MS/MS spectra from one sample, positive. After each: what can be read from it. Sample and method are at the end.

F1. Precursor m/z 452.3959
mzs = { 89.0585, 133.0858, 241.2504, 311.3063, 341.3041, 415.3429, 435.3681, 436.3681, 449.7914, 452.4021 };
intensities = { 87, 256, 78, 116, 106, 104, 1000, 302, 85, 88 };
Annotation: Ion formula C24H54NO6+; adduct and structure open. Class: Organooxygen compounds. RT 442 s.
Assigned peaks: 436.3681 C23H50NO6+ (loss of CH4) | 435.3681 C24H51O6+ (loss of NH3) | 341.3041 C21H41O3+ (loss of C3H13NO3) | 241.2504 C16H33O+

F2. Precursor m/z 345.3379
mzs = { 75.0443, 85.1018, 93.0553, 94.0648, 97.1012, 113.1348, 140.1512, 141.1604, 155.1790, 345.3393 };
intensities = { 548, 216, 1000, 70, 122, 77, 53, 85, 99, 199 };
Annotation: Lipid MG O-18:0 (C21H44O3, [M+H]+); chains and positions are not fixed. RT 493 s.
Assigned peaks: 345.3393 C21H45O3+ precursor | 155.1790 C11H23+ (loss of C10H22O3) | 97.1012 C7H13+ | 93.0553 C3H9O3+ | 85.1018 C6H13+ | 75.0443 C3H7O2+

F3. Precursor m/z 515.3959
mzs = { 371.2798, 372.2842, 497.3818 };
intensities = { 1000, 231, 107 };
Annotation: Likely formula C29H54O7 ([M+H]+, ion C29H55O7+). Class: Fatty Acyls. RT 495 s.
Assigned peaks: 497.3818 C29H53O6+ (loss of H2O) | 371.2798 C21H39O5+ (loss of C8H16O2)
Structure candidates for C29H54O7 [M+H]+, most likely first: CCCCC(CC)C(=O)OCC(CO)(COC(=O)C(CC)CCCC)COC(=O)C(CC)CCCC, p=0.45 | CCCCCCCC(=O)OCC(CO)(COC(=O)CCCCCCC)COC(=O)CCCCCCC, p=0.10 | CCCC(CCC)C(=O)OCC(CO)(COC(=O)C(CCC)CCC)COC(=O)C(CCC)CCC (in silico), p=0.05 | none of these, p=0.40

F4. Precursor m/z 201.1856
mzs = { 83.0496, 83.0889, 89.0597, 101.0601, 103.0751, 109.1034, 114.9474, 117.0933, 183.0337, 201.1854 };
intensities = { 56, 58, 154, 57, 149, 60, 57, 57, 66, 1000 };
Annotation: Ion formula C12H25O2+; adduct and structure open. RT 377 s.
Assigned peaks: 201.1854 C12H25O2+ precursor | 103.0751 C5H11O2+ (loss of C7H14) | 101.0601 C5H9O2+ (loss of C7H16) | 83.0496 C5H7O+ (loss of C7H18O)

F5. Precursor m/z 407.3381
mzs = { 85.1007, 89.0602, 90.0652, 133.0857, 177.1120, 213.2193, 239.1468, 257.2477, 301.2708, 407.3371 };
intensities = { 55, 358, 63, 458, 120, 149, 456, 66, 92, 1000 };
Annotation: [M+H]+ of C22H46O6. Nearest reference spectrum Laureth-5, C(CCCCCCCCCCC)OCCOCCOCCOCCOCCO; the fit is partial, so an isomer is as likely. Chain, branch and double-bond positions are not determined. Class: Organic oxygen compounds > Organooxygen compounds. RT 400 s.
Assigned peaks: 407.3371 C22H47O6+ precursor | 239.1468 C10H23O6+ (loss of C12H24) | 85.1007 C6H13+

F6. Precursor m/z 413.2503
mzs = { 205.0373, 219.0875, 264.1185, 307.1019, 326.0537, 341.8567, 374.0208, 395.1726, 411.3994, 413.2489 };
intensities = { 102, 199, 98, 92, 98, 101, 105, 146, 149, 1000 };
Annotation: Not annotated. RT 404 s.

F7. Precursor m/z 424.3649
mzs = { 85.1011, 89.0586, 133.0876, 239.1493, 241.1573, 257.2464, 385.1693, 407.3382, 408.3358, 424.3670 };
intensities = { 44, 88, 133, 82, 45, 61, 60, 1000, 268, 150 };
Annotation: Ion formula C22H50NO6+; adduct and structure open. Class: Organooxygen compounds. RT 400 s.
Assigned peaks: 424.3670 C22H50NO6+ precursor | 408.3358 C21H46NO6+ (loss of CH4) | 407.3382 C22H47O6+ (loss of NH3) | 239.1493 C10H23O6+ (loss of C12H27N) | 85.1011 C6H13+

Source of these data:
Organism: Homo sapiens
Acquired on: maXis
This injection: method: C18 reverse phase, ESI positive, maXis; clinical group: healthy; material: facial skin swab; extract: ethanol-water 1:1
Title: Shiseido skin samples
